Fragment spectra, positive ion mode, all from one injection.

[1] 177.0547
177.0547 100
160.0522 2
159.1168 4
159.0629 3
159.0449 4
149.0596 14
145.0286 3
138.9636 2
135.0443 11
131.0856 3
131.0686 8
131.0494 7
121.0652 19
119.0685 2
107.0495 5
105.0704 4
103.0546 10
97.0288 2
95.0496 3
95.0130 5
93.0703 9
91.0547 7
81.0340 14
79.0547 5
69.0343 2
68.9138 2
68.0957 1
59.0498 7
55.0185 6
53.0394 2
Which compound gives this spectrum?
The ion is C10H9O3+. Eluted at 2.1 min.
Peaks:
- 53.0394 = C4H5+
- 55.0185 = C3H3O+
- 69.0343 = C4H5O+
- 79.0547 = C6H7+ (C4H2O3 lost)
- 81.0340 = C5H5O+ (C5H4O2 lost)
- 91.0547 = C7H7+ (C3H2O3 lost)
- 93.0703 = C7H9+ (C3O3 lost)
- 95.0130 = C5H3O2+ (C5H6O lost)
- 95.0496 = C6H7O+ (C4H2O2 lost)
- 97.0288 = C5H5O2+ (C5H4O lost)
- 103.0546 = C8H7+ (C2H2O3 lost)
- 105.0704 = C8H9+ (C2O3 lost)
- 107.0495 = C7H7O+ (C3H2O2 lost)
- 121.0652 = C8H9O+ (C2O2 lost)
- 131.0494 = C9H7O+ (CH2O2 lost)
- 135.0443 = C8H7O2+ (C2H2O lost)
- 145.0286 = C9H5O2+ (CH4O lost)
- 149.0596 = C9H9O2+ (CO lost)
- 159.0449 = C10H7O2+ (H2O lost)
- 160.0522 = C10H8O2+•
- 177.0547 = precursor

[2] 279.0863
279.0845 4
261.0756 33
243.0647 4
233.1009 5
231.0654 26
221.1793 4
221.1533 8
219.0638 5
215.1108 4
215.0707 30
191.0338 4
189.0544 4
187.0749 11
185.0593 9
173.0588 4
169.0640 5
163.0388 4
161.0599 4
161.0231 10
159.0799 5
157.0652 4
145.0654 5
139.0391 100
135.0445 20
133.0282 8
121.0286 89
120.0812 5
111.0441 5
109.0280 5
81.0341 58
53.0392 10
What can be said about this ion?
C14H15O6+; most likely C14H14O6 as [M+H]+. No structure assigned. Eluted at 2.0 min.
Peaks:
- 53.0392 = C4H5+
- 81.0341 = C5H5O+
- 109.0280 = C6H5O2+
- 111.0441 = C6H7O2+
- 121.0286 = C7H5O2+
- 133.0282 = C8H5O2+
- 135.0445 = C8H7O2+
- 139.0391 = C7H7O3+
- 145.0654 = C10H9O+
- 159.0799 = C11H11O+
- 161.0231 = C9H5O3+
- 163.0388 = C9H7O3+
- 185.0593 = C12H9O2+ (C2H6O4 lost)
- 187.0749 = C12H11O2+ (C2H4O4 lost)
- 215.0707 = C13H11O3+ (CH2O2 + H2O lost)
- 231.0654 = C13H11O4+ (CH4O2 lost)
- 261.0756 = C14H13O5+ (H2O lost)
- 279.0845 = precursor

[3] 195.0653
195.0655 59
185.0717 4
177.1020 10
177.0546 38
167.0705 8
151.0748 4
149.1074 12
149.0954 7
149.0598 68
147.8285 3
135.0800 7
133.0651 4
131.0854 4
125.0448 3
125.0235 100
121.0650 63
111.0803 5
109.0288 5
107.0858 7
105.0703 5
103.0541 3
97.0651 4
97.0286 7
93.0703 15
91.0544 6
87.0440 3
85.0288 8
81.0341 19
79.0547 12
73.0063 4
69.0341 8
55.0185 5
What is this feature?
The ion is C10H11O4+. Eluted at 2.0 min.
Peaks:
- 55.0185 = C3H3O+
- 69.0341 = C4H5O+
- 79.0547 = C6H7+
- 81.0341 = C5H5O+
- 85.0288 = C4H5O2+
- 91.0544 = C7H7+
- 93.0703 = C7H9+
- 97.0286 = C5H5O2+ (C5H6O2 lost)
- 97.0651 = C6H9O+ (C4H2O3 lost)
- 105.0703 = C8H9+ (C2H2O4 lost)
- 107.0858 = C8H11+ (C2O4 lost)
- 109.0288 = C6H5O2+ (C4H6O2 lost)
- 111.0803 = C7H11O+ (C3O3 lost)
- 121.0650 = C8H9O+ (C2H2O3 lost)
- 125.0235 = C6H5O3+ (C4H6O lost)
- 133.0651 = C9H9O+ (CH2O3 lost)
- 149.0598 = C9H9O2+ (CH2O2 lost)
- 151.0748 = C9H11O2+ (CO2 lost)
- 167.0705 = C9H11O3+ (CO lost)
- 177.0546 = C10H9O3+ (H2O lost)
- 195.0655 = precursor

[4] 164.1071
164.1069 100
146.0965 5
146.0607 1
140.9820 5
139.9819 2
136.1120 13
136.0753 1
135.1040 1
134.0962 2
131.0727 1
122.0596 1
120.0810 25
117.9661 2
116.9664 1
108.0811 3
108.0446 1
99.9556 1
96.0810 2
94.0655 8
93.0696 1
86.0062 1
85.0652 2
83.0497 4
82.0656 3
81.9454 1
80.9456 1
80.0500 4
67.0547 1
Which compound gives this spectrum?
The ion is C10H14NO+. Eluted at 2.0 min.
Peaks:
- 67.0547 = C5H7+ (C5H7NO lost)
- 80.0500 = C5H6N+ (C5H8O lost)
- 82.0656 = C5H8N+ (C5H6O lost)
- 83.0497 = C5H7O+ (C5H7N lost)
- 85.0652 = C5H9O+ (C5H5N lost)
- 93.0696 = C7H9+ (C3H5NO lost)
- 94.0655 = C6H8N+ (C4H6O lost)
- 96.0810 = C6H10N+ (C4H4O lost)
- 108.0446 = C6H6NO+ (C4H8 lost)
- 108.0811 = C7H10N+ (C3H4O lost)
- 120.0810 = C8H10N+ (C2H4O lost)
- 122.0596 = C7H8NO+ (C3H6 lost)
- 134.0962 = C9H12N+ (CH2O lost)
- 136.0753 = C8H10NO+ (C2H4 lost)
- 136.1120 = C9H14N+ (CO lost)
- 146.0965 = C10H12N+ (H2O lost)
- 164.1069 = precursor

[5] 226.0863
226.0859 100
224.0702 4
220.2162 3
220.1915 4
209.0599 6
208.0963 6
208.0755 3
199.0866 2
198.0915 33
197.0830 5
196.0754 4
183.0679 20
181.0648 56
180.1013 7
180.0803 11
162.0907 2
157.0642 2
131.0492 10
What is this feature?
The ion is C14H12NO2+. Eluted at 2.0 min.
Peaks:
- 131.0492 = C9H7O+ (C5H5NO lost)
- 157.0642 = C11H9O+ (C3H3NO lost)
- 180.0803 = C13H10N+ (CH2O2 lost)
- 181.0648 = C13H9O+ (CH3NO lost)
- 183.0679 = C12H9NO+•
- 196.0754 = C13H10NO+ (CH2O lost)
- 198.0915 = C13H12NO+ (CO lost)
- 208.0755 = C14H10NO+ (H2O lost)
- 209.0599 = C14H9O2+ (NH3 lost)
- 226.0859 = precursor

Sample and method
Listed for the study as a whole: Botrytis cinerea, Bacillus subtilis
Mass spectrometer: Q Exactive HF
Method: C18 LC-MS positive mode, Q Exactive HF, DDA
Title: Botrytis-Bacillus - Interaction
MassIVE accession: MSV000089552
